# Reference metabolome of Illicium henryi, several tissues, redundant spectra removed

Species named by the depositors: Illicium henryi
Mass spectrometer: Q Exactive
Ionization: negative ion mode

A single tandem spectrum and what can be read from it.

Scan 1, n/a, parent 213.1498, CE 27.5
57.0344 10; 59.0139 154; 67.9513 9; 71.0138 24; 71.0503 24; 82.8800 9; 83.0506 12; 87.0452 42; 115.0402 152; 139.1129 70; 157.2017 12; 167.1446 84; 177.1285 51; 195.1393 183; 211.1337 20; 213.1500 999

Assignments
1 (213.1498): Composition C12H21O3-; not identified further.
Peaks: 57.0344 C3H5O- (loss of C9H16O2); 59.0139 C2H3O2- (loss of C10H18O); 71.0138 C3H3O2- (loss of C9H18O); 71.0503 C4H7O- (loss of C8H14O2); 83.0506 C5H7O- (loss of C7H14O2); 87.0452 C4H7O2- (loss of C8H14O); 115.0402 C5H7O3- (loss of C7H14); 139.1129 C9H15O- (loss of C3H6O2); 167.1446 C11H19O- (loss of CH2O2); 177.1285 C12H17O- (loss of 2 H2O); 195.1393 C12H19O2- (loss of H2O); 213.1500 C12H21O3- (precursor)
